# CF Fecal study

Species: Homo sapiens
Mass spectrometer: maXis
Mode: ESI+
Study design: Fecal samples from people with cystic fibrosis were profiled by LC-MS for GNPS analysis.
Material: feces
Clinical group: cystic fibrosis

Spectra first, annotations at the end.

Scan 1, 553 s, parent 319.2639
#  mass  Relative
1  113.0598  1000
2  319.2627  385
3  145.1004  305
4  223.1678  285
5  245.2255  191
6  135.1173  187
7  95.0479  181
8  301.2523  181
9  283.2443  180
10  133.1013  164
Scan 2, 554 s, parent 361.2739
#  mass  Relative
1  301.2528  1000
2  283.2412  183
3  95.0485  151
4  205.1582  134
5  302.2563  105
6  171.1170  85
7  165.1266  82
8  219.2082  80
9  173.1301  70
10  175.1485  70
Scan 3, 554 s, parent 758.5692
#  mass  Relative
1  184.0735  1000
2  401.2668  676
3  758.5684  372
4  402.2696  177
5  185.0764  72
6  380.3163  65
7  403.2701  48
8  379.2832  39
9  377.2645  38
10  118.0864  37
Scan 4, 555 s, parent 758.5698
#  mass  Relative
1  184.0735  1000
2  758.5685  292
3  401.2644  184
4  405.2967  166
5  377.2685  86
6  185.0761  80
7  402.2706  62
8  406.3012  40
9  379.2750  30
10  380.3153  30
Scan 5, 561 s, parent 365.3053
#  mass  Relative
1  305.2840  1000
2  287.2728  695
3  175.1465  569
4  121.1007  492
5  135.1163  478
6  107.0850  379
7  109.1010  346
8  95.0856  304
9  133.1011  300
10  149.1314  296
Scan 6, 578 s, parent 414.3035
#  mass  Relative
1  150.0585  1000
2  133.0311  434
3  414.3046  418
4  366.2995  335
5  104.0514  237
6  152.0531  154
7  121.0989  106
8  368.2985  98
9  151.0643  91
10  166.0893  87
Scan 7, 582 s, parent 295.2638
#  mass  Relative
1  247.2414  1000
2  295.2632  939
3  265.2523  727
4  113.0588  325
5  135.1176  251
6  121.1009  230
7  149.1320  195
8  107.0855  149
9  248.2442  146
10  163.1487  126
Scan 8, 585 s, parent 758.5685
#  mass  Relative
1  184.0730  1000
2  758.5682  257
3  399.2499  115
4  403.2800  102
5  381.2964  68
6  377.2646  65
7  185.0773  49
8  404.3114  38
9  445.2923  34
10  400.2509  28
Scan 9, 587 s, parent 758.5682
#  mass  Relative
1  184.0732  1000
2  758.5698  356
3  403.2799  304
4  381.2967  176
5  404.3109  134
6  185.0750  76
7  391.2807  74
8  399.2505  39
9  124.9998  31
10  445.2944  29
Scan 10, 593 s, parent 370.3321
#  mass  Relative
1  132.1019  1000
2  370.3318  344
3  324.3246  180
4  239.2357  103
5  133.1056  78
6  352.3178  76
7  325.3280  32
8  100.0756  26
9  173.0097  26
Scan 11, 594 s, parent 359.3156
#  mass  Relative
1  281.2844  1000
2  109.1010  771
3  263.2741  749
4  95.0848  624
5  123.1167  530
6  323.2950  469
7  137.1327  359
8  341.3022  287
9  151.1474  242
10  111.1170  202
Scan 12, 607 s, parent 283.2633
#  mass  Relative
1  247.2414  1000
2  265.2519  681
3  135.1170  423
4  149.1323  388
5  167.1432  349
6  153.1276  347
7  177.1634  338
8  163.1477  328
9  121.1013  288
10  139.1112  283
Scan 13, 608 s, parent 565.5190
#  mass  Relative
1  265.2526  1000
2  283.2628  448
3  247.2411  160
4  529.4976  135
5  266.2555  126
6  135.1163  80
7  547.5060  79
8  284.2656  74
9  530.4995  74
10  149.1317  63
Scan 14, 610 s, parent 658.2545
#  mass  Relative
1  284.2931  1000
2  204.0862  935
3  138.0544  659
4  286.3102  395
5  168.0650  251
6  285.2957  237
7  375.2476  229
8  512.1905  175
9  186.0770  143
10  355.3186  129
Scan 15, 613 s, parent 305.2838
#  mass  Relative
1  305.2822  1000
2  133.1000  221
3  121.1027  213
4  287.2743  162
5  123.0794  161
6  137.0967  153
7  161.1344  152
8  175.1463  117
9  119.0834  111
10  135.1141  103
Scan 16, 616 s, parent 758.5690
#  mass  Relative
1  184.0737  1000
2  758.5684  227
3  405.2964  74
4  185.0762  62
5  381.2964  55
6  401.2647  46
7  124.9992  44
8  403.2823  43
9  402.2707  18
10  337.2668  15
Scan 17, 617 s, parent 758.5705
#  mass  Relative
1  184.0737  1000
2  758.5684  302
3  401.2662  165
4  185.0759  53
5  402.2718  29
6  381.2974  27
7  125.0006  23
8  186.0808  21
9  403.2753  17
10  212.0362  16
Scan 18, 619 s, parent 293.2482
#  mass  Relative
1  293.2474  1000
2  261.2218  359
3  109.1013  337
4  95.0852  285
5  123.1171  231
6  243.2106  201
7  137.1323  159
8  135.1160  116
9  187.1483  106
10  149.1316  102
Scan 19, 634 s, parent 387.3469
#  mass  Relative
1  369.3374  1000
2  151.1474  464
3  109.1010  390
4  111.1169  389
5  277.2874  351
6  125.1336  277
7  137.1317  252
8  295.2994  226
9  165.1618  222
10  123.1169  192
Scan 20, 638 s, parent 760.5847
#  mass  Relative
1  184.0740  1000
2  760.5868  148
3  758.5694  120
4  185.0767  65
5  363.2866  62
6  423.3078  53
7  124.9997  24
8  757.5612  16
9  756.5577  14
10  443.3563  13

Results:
1 (319.2639): The ion is C21H35O2+.
2 (361.2739): The ion is C23H37O3+. Estimated probability 0.99.
3 (758.5692): Assigned ions: 380.3163 C23H42NO3+, 184.0735 C5H15NO4P+. phosphatidylcholine; PC 34:2; C42H80NO8P; [M+H]+.
4 (758.5698): Fragments: 405.2967 C25H41O4+, 401.2644 C18H42O7P+, 184.0735 C5H15NO4P+. PC 34:2, C42H80NO8P, [M+H]+; phosphatidylcholine by its class-specific fragments.
5 (365.3053): Fragments: 305.2840 C21H37O+, 287.2728 C21H35+, 135.1163 C10H15+, 121.1007 C9H13+, 109.1010 C8H13+, 107.0850 C8H11+. The ion is C23H41O3+. Estimated probability 1.00.
6 (414.3035): Tentative: FA 18:1 amide of methionine (C23H43NO3S, [M+H]+). The chain is known only by its carbons and double bonds. Belongs to N-acyl amide.
7 (295.2638): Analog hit: FA 18:1 | [M+H]+ | delta +12.0000 | +C. Likely C19H34O2, observed as [M+H]+. The formula is firmer than the structure.
8 (758.5685): phosphatidylcholine; PC 34:2; C42H80NO8P; [M+H]+.
9 (758.5682): phosphatidylcholine; PC 34:2; C42H80NO8P; [M+H]+.
10 (370.3321): C22H43NO3, [M+H]+: Leu-C16:0 or an isomer (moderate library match). CCCCCCCCCCCCCCCC(=O)NC(CC(C)C)C(=O)O The spectrum does not place double bonds or branches.
11 (359.3156): Likely formula C21H42O4 ([M+H]+, ion C21H43O4+).
Ranked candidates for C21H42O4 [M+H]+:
  14% CCCCCCCCCCCCCCCC(O)CC(O)COC(C)=O (in silico)
  6% 1,3-dihydroxynonadecan-2-yl acetate, CCCCCCCCCCCCCCCCC(O)C(CO)OC(C)=O
  3% CCCCCCCCCCCCCCCC(O)CC(CO)OC(C)=O (in silico)
  77% something else
12 (283.2633): The ion is C18H35O2+.
13 (565.5190): The ion is C36H69O4+. Class: Fatty Acyls.
14 (658.2545): [M+H-H2O]+ of C26H45NO19: Glycan Le-b Tetra, CC(=O)NC1C(O)OC(CO)C(OC2OC(C)C(O)C(O)C2O)C1OC1OC(CO)C(O)C(O)C1OC1OC(C)C(O)C(O)C1O, or an isomer much like it. Class: Organooxygen compounds.
Ranked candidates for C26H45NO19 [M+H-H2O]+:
  15% Glycan Le-Y Tetra, CC(=O)NC1C(O)OC(CO)C(OC2OC(CO)C(O)C(O)C2OC2OC(C)C(O)C(O)C2O)C1OC1OC(C)C(O)C(O)C1O
  13% Glycan Le-b Tetra, CC(=O)NC1C(O)OC(CO)C(OC2OC(C)C(O)C(O)C2O)C1OC1OC(CO)C(O)C(O)C1OC1OC(C)C(O)C(O)C1O
  6% CC(=O)NC1C(O)OC(CO)C(OC2OC(C)C(O)C(O)C2O)C1OC1OC(CO)C(O)C(OC2OC(C)C(O)C(O)C2O)C1O
  66% something else
15 (305.2838): The ion is C21H37O+.
16 (758.5690): Lipid: PC 34:2 (C42H80NO8P, [M+H]+). Only the total of carbons and double bonds is known.
17 (758.5705): [M+H]+ of PC 34:2, C42H80NO8P (rule-based lipid annotation).
18 (293.2482): Assigned ions: 261.2218 C18H29O+, 109.1013 C8H13+, 95.0852 C7H11+. The ion is C19H33O2+. Estimated probability 1.00.
19 (387.3469): The ion is C23H47O4+.
20 (760.5847): Level 3: PC 34:1 | C42H82NO8P | [M+H]+. Only the total of carbons and double bonds is known.
